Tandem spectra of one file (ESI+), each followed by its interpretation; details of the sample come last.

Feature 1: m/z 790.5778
strong (>30%): 184.074 185.075 605.546 [C39H73O4+] 606.551
medium (5-30%): 104.104 117.089 133.086 135.121 159.031 175.131 [C9H19O3+] 184.158 265.257 282.274 291.221 340.282 [C20H38NO3+] 411.379 [C26H51O3+] 435.142 773.543 [C46H78O7P+ (loss of NH3)]
Assignment: Level 3: PC O-38:7 | C46H80NO7P | [M+H]+. Only the total of carbons and double bonds is known. RT 389 s.

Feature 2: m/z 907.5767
strong (>30%): 313.275 454.293
medium (5-30%): 79.112 165.094 198.055 [C12H8NO2+] 216.063 282.275 314.277 315.284 341.129 393.240 436.280 437.283 438.290 454.187 455.291 456.301 783.536
Assignment: The ion is C42H89N2O14P2+. Likely class: Glycerophospholipids. (p = 1.00). RT 402 s.

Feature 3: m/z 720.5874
strong (>30%): 184.074 578.520
medium (5-30%): 86.097 [C5H12N+] 137.055 141.158 185.078 202.062 [C8H13NO3P+] 234.927 269.229 282.281 [C18H36NO+] 302.195 340.319 [C21H42NO2+] 505.342 518.190 544.591 577.518 [C37H69O4+] 623.335 666.488
Assignment: Level 3: PC O-32:0 | C40H82NO7P | [M+H]+. RT 433 s.

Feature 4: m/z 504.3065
strong (>30%): 341.305 [C21H41O3+] 461.264 [C21H43NaO7P+ (loss of C2H5N)]
medium (5-30%): 120.966 136.929 145.999 [C4H5NO3P+] 195.002 [C3H9NaO6P+] 247.197 308.950 342.309 343.331 381.298 [C21H42NaO4+] 443.254 [C21H41NaO6P+ (loss of C2H7NO)] 444.256 462.268 463.264 504.305 [C23H48NNaO7P+ precursor]
weak (<5%): 352.236 444.301
Assignment: [M+Na]+ of C23H48NO7P. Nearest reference: LPE 18:0; the fit is partial. (lysophosphatidylethanolamine). RT 440 s.

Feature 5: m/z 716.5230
strong (>30%): 184.073 339.286 [C21H39O3+] 575.507 577.516 [C37H69O4+]
medium (5-30%): 87.048 111.112 125.000 [C2H6O4P+] 160.035 [C2H11NO5P+] 167.141 [C11H19O+] 241.215 [C15H29O2+] 247.241 [C18H31+] 308.293 [C20H38NO+] 378.994 473.298 [C25H46O6P+] 510.283 576.505 [C33H71NO4P+] 578.536 629.774
Assignment: The ion is C39H75NO8P+. (p = 0.96). RT 459 s.

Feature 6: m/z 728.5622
strong (>30%): 184.073 337.274 [C21H37O3+] 339.292 591.537 [C38H71O4+]
medium (5-30%): 109.102 [C8H13+] 118.020 120.968 [C2H2O4P+] 123.115 125.003 131.087 137.131 [C10H17+] 155.179 [C11H23+] 308.300 340.301 [C24H38N+] 392.287 542.414 [C27H61NO7P+] 542.497 589.642
Assignment: Level 4: C41H79NO7P+. RT 479 s.

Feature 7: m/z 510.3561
strong (>30%): 369.336 [C23H45O3+] 370.340
medium (5-30%): 81.071 [C6H9+] 85.102 [C6H13+] 95.083 95.097 108.047 111.053 155.007 162.052 173.022 173.080 [C8H13O4+] 187.100 216.067 235.238 313.312 338.342 [C22H44NO+] 340.353
Assignment: Fragments are those of a lysophosphatidylethanolamine. Mass fits LPE 20:0, C25H52NO7P, as [M+H]+. RT 485 s.

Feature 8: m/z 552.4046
strong (>30%): 104.106 [C5H14NO+] 184.073
medium (5-30%): 115.035 119.083 120.087 125.000 [C2H6O4P+] 132.107 155.003 167.985 187.083 243.216 261.134 313.132 328.192 369.339 370.344 [C26H44N+] 424.108 552.406 [C28H59NO7P+ precursor]
Assignment: LPC 20:0, C28H58NO7P, [M+H]+; lysophosphatidylcholine by its class-specific fragments. RT 488 s.

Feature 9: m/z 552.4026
strong (>30%): 264.269 [C18H34N+] 411.384 [C26H51O3+] 412.393
medium (5-30%): 98.984 [H4O4P+] 104.108 127.150 142.024 155.014 162.048 210.117 265.271 278.287 282.278 [C18H36NO+] 355.352 380.383 381.399 411.456 491.361
Assignment: lysophosphatidylethanolamine; LPE 23:0; C28H58NO7P; [M+H]+. RT 559 s.

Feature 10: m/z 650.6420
strong (>30%): 184.074 264.268 [C18H34N+] 282.278 [C18H36NO+]
medium (5-30%): 135.114 137.083 175.063 251.255 265.267 265.307 277.214 [C18H29O2+] 323.330 [C22H43O+] 337.278 369.251 387.250 401.341 632.647 633.628 647.638
Assignment: [M+H]+ of Cer 18:1;O2/24:0, C42H83NO3 (rule-based lipid annotation). RT 572 s.

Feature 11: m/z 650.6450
strong (>30%): 264.269 [C18H34N+] 265.277 282.281
medium (5-30%): 95.088 109.100 [C8H13+] 123.115 185.079 206.126 252.272 307.296 [C21H39O+] 368.401 499.302 505.400 545.353 633.437 647.489 648.452 648.607
Assignment: [M+H]+ of Cer 18:1;O2/24:0, C42H83NO3 (rule-based lipid annotation). RT 604 s.

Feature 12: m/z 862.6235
strong (>30%): 264.267 [C18H34N+] 520.507 [C34H66NO2+] 521.510
medium (5-30%): 265.273 282.278 [C18H36NO+] 502.494 [C34H64NO+] 503.500 538.513 682.553 725.548 844.614 [C46H86NO12+ (loss of H2O)] 845.611
weak (<5%): 246.987 247.237 284.301 309.298 520.614 522.509
Assignment: [M+H]+ of C46H87NO13. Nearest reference: Hex2Cer 18:1;O2/16:0; the fit is partial. RT 623 s.

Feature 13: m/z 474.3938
strong (>30%): 120.081 [C8H10N+]
medium (5-30%): 70.075 103.053 [C8H7+] 107.084 [C8H11+] 109.103 121.086 131.056 146.060 [C9H8NO+] 166.087 [C9H12NO2+] 167.087 206.011 208.132 [C12H18NO2+] 235.046 293.086 309.113 312.179 471.325 471.415
Assignment: The ion is C30H52NO3+. Likely class: Carboxylic acids and derivatives. (p = 0.99). RT 626 s.

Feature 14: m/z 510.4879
strong (>30%): 264.270 265.274 283.259
medium (5-30%): 87.044 [C4H7O2+] 92.126 96.091 113.095 [C7H13O+] 155.018 203.074 205.111 236.237 [C16H30N+] 247.247 252.271 253.280 255.247 256.266 287.169 395.236
Assignment: ceramide; Cer 18:1;O2/14:0; C32H63NO3; [M+H]+. RT 682 s.

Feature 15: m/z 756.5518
strong (>30%): 184.074
medium (5-30%): 87.043 [C4H7O2+] 124.999 [C2H6O4P+] 128.085 203.128 [C10H19O4+] 239.091 [C12H15O5+] 271.184 291.211 [C22H27+] 313.276 327.232 [C22H31O2+] 341.291 427.184 462.264 468.336 491.387 [C27H56O5P+] 615.519 700.607 754.531
Assignment: PC 34:3, C42H78NO8P, [M+H]+; phosphatidylcholine by its class-specific fragments. Sum composition; the individual chains are not resolved. RT 738 s.

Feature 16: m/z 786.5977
strong (>30%): 184.073
medium (5-30%): 109.099 124.084 146.980 185.079 [C9H13O4+] 227.128 [C12H19O4+] 784.578 786.594 [C44H85NO8P+ precursor]
weak (<5%): 104.106 530.354 599.493 601.523 724.500 725.482 725.551 [C42H78O7P+ (loss of C2H7NO)] 749.645 782.551 783.561
Assignment: The ion is C44H85NO8P+. Likely class: Glycerophospholipids. (p = 0.98). RT 746 s.

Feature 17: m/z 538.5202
strong (>30%): 264.270 [C18H34N+] 282.277 [C18H36NO+]
medium (5-30%): 89.079 102.091 [C5H12NO+] 121.104 124.936 176.066 195.142 252.270 [C17H34N+] 253.240 253.276 256.260 265.275 265.310 284.807 299.305 430.393 536.504
Assignment: Cer 18:1;O2/16:0, C34H67NO3, [M+H]+; ceramide by its class-specific fragments. RT 747 s.

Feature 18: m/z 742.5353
strong (>30%): 184.073 601.516 [C39H69O4+] 603.533 [C39H71O4+] 605.550 [C39H73O4+]
medium (5-30%): 109.099 120.964 121.102 [C9H13+] 135.119 138.058 146.979 163.125 308.292 [C20H38NO+] 337.278 599.508 602.515 [C38H68NO4+] 606.547 611.401 [C34H60O7P+] 740.523
Assignment: The ion is C41H77NO8P+. Likely class: Glycerophospholipids. (p = 0.95). RT 801 s.

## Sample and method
Species named by the depositors: Homo sapiens
Instrument: maXis
Preparation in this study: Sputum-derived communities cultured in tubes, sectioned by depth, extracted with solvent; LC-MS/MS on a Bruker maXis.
This injection: treatment: tobramycin; material: sputum culture section
Study: 3D WinCF Tubes
Accession: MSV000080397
